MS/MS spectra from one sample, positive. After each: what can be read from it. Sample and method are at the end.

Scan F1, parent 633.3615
{70.0654, 100} <C4H8N+>; {71.0687, 4}; {72.0811, 23} <C4H10N+>; {84.0448, 3}; {84.0811, 3}; {86.0966, 12} <C5H12N+>; {110.0710, 3}; {115.0866, 4}; {120.0809, 6} <C8H10N+>; {136.0756, 15} <C8H10NO+>; {169.1335, 90} <C9H17N2O+>; {170.1370, 8}; {171.1488, 4} <C9H19N2O+>; {173.0921, 6} <C7H13N2O3+>; {193.0972, 15} <C10H13N2O2+>; {197.1284, 71} <C10H17N2O2+>; {198.1319, 6}; {199.1440, 3}; {214.1549, 3}; {215.1392, 4}; {217.1548, 16} <C10H21N2O3+>; {221.0922, 7} <C11H13N2O3+>; {243.1344, 3}; {296.1961, 20} <C15H26N3O3+>; {297.1996, 3}; {318.1443, 18} <C16H20N3O4+>; {319.1486, 3}; {353.2176, 3}; {389.2185, 5}; {413.2758, 23} <C20H37N4O5+>; {414.2804, 5}; {417.2132, 10} <C21H29N4O5+>; {488.2860, 7} <C25H38N5O5+>; {516.2827, 6} <C26H38N5O6+>; {517.2847, 2}
Assignment: C31H49N6O8+; most likely C31H48N6O8 as [M+H]+. No structure assigned. Class: Polypeptides. Elutes at 151 s.
Chance of each structure for C31H48N6O8 [M+H]+: CC(C)C(NC(=O)C(NC(=O)C(NC(=O)C1CCCN1C(=O)C(Cc1ccc(O)cc1)NC(=O)CN)C(C)C)C(C)C)C(=O)O (in silico) (0.22); none of these (0.78)

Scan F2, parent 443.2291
{56.0501, 4} <C3H6N+>; {60.0561, 12}; {70.0655, 22} <C4H8N+>; {72.0811, 64} <C4H10N+>; {73.0844, 3}; {74.0604, 8} <C3H8NO+>; {84.0447, 5} <C4H6NO+>; {84.0810, 6} <C5H10N+>; {86.0966, 46} <C5H12N+>; {87.0441, 3} <C4H7O2+>; {89.0598, 11}; {97.0762, 11} <C5H9N2+>; {102.0550, 3} <C4H8NO2+>; {107.0493, 8} <C7H7O+>; {110.0716, 7} <C5H8N3+>; {114.1027, 84} <C5H12N3+>; {115.0866, 3} <C5H11N2O+>; {115.1061, 4}; {116.0707, 6} <C5H10NO2+>; {120.0809, 11} <C8H10N+>; {129.1019, 5} <C6H13N2O+>; {131.1292, 46} <C5H15N4+>; {133.0860, 5}; {136.0755, 2}; {156.0768, 3} <C6H10N3O2+>; {187.1443, 7} <C9H19N2O2+>; {225.0910, 14} <C15H13O2+>; {260.1287, 4} <C15H18NO3+>; {267.1011, 14} <C17H15O3+>; {285.1128, 4} <C17H17O4+>; {295.0959, 4} <C18H15O4+>; {303.1330, 3} <C16H19N2O4+>; {319.1758, 4} <C16H23N4O3+>; {384.1819, 5} <C22H26NO5+ (loss of CH5N3)>; {425.2155, 6}; {443.2292, 100} <C23H31N4O5+ precursor>
Assignment: C23H31N4O5+; most likely C23H30N4O5 as [M+H]+. No structure assigned. Elutes at 152 s.

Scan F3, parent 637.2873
{70.0654, 39} <C4H8N+>; {72.0810, 18} <C4H10N+>; {84.0809, 14} <C5H10N+>; {86.0965, 82} <C5H12N+>; {102.0550, 8} <C4H8NO2+>; {110.0714, 8} <C5H8N3+>; {120.0806, 22} <C8H10N+>; {122.0602, 8} <C7H8NO+>; {124.0756, 10} <C7H10NO+>; {129.1022, 17} <C6H13N2O+>; {136.0758, 20} <C8H10NO+>; {140.0706, 45} <C7H10NO2+>; {148.0757, 27} <C9H10NO+>; {164.0706, 58} <C9H10NO2+>; {166.0863, 100} <C9H12NO2+>; {174.0547, 19} <C10H8NO2+>; {176.0709, 10} <C10H10NO2+>; {199.1802, 16} <C11H23N2O+>; {261.1230, 14} <C14H17N2O3+>; {279.1116, 8} <C17H15N2O2+>; {287.1394, 13} <C16H19N2O3+>; {297.1225, 18} <C17H17N2O3+>; {307.1649, 22} <C16H23N2O4+>; {311.1382, 83} <C18H19N2O3+>; {312.1443, 34}; {313.1174, 18} <C17H17N2O4+>; {313.1538, 46} <C18H21N2O3+>; {337.1179, 45} <C19H17N2O4+>; {338.1246, 25} <C16H20NO7+>; {339.1343, 40} <C19H19N2O4+>; {385.1391, 22} <C20H21N2O6+>; {452.2180, 92} <C25H30N3O5+>; {453.2216, 27}; {478.1966, 26} <C26H28N3O6+>; {479.2001, 10}; {619.2723, 19}
Assignment: C33H41N4O9+; most likely C33H40N4O9 as [M+H]+. No structure assigned. Class: Tetrapyrroles and derivatives. Elutes at 155 s.

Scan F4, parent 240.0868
{80.0498, 2}; {106.0651, 9} <C7H8N+>; {107.0492, 8} <C7H7O+>; {122.0964, 4} <C8H12N+>; {132.0806, 3}; {150.0915, 69} <C9H12NO+ (loss of C2H2O4)>; {151.0949, 8}; {178.0863, 18} <C10H12NO2+ (loss of CH2O3)>; {194.0812, 100} <C10H12NO3+ (loss of CH2O2)>; {195.0845, 13}
Assignment: C11H14NO5+; most likely C11H13NO5 as [M+H]+. No structure assigned. Elutes at 160 s.

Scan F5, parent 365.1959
{70.0655, 13}; {84.0809, 10}; {86.0965, 18}; {93.0699, 9} <C7H9+>; {95.0854, 19} <C7H11+>; {105.0700, 11} <C8H9+>; {119.0853, 10} <C9H11+>; {121.0648, 44} <C8H9O+>; {121.1013, 9} <C9H13+>; {123.0441, 97} <C7H7O2+>; {131.0851, 14} <C10H11+>; {143.0855, 20} <C11H11+>; {145.1009, 9} <C11H13+>; {149.0599, 100} <C9H9O2+>; {155.0855, 11} <C12H11+>; {157.1013, 18} <C12H13+>; {167.0700, 9} <C9H11O3+>; {183.1166, 9} <C14H15+>; {197.1320, 12} <C15H17+>; {225.1638, 10} <C17H21+>; {227.1796, 10} <C17H23+>; {237.1641, 22} <C18H21+>; {239.1796, 11} <C18H23+>; {243.1744, 37} <C17H23O+>; {255.1743, 34} <C18H23O+>; {257.1894, 14} <C18H25O+>; {271.1690, 47} <C18H23O2+ (loss of C2H6O4)>; {272.1720, 13}; {273.1848, 14} <C18H25O2+ (loss of C2H4O4)>; {283.1685, 49} <C19H23O2+ (loss of CH6O4)>; {301.1790, 89} <C19H25O3+ (loss of CH2O2 + H2O)>; {302.1839, 19}; {319.1907, 12} <C19H27O4+ (loss of CH2O2)>; {329.1740, 18} <C20H25O4+ (loss of 2 H2O)>; {347.1868, 20} <C20H27O5+ (loss of H2O)>; {365.1930, 42} <C20H29O6+ precursor>
Assignment: Best formula C20H28O6 as [M+H]+; not identified further. Elutes at 161 s.

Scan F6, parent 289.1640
{81.0700, 18} <C6H9+>; {93.0700, 22} <C7H9+>; {95.0855, 30} <C7H11+>; {97.0648, 18} <C6H9O+>; {99.0441, 12} <C5H7O2+>; {105.0698, 12} <C8H9+>; {107.0857, 15} <C8H11+>; {109.0649, 22} <C7H9O+>; {111.0807, 11} <C7H11O+>; {121.0648, 75} <C8H9O+>; {125.0597, 13} <C7H9O2+>; {127.0752, 8} <C7H11O2+>; {133.1013, 12} <C10H13+>; {139.0754, 26} <C8H11O2+>; {143.0703, 12} <C7H11O3+>; {147.1169, 35} <C11H15+>; {157.0860, 15} <C8H13O3+>; {157.1011, 13} <C12H13+>; {159.0658, 14} <C7H11O4+>; {161.1329, 12} <C12H17+>; {165.1271, 15} <C11H17O+>; {169.1224, 18} <C10H17O2+>; {171.1168, 16} <C13H15+>; {175.1118, 32} <C12H15O+>; {189.1272, 26} <C13H17O+>; {193.1222, 47} <C12H17O2+ (loss of C2H8O4)>; {199.1117, 31} <C14H15O+ (loss of H10O5)>; {207.1382, 20} <C13H19O2+ (loss of CH6O4)>; {211.1330, 56} <C12H19O3+ (loss of C2H6O3)>; {212.1367, 8}; {217.1226, 100} <C14H17O2+ (loss of H8O4)>; {218.1258, 18}; {229.1440, 11} <C12H21O4+ (loss of C2H4O2)>; {235.1329, 83} <C14H19O3+ (loss of 3 H2O)>; {236.1360, 14}; {253.1434, 47} <C14H21O4+ (loss of 2 H2O)>
Assignment: C14H25O6+; most likely C14H24O6 as [M+H]+. No structure assigned. Elutes at 162 s.
Chance of each structure for C14H24O6 [M+H]+: 3,10-dihydroxy-4,9-dimethyldodec-6-enedioic acid, CC(CC=CCC(C)C(O)CC(=O)O)C(O)CC(=O)O (0.30); none of these (0.70)

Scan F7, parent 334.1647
{105.0700, 2}; {107.0491, 26} <C7H7O+>; {108.0525, 2}; {109.1012, 3}; {133.0647, 49} <C9H9O+>; {134.0681, 4}; {145.0647, 9} <C10H9O+>; {161.0597, 6} <C10H9O2+>; {179.0703, 2}; {187.0753, 22} <C12H11O2+>; {188.0788, 3}; {205.0858, 13} <C12H13O3+>; {239.1066, 4} <C16H15O2+ (loss of C2H9NO3)>; {263.1063, 17} <C18H15O2+ (loss of H9NO3)>; {264.1097, 4}; {271.1684, 5}; {281.1166, 100} <C18H17O3+ (loss of 2 H2O + NH3)>; {282.1201, 23}
Assignment: C18H24NO5+; most likely C18H20O5 as [M+NH4]+. No structure assigned. Elutes at 163 s.

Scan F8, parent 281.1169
{84.0809, 2}; {107.0491, 81} <C7H7O+>; {108.0525, 8}; {120.0808, 2}; {133.0647, 31} <C9H9O+>; {134.0677, 3}; {145.0647, 17} <C10H9O+>; {159.0803, 4} <C11H11O+>; {161.0597, 18} <C10H9O2+>; {187.0752, 28} <C12H11O2+ (loss of C6H6O)>; {188.0788, 4}; {221.0955, 2}; {235.1112, 2}; {239.1065, 11} <C16H15O2+ (loss of C2H2O)>; {263.1062, 29} <C18H15O2+ (loss of H2O)>; {264.1092, 6}; {281.1166, 100} <C18H17O3+ precursor>
Assignment: Ion formula C18H17O3+; adduct and structure open. Elutes at 163 s.

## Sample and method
Sample origin: Mus musculus
MS platform: Q Exactive
Study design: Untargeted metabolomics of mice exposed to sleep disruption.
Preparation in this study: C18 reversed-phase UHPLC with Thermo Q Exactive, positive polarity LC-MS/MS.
Strain: C57BL/6N
Treatment: sleep disruption (group not specified)
Method: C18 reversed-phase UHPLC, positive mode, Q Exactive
Study: ONR MouseStudy
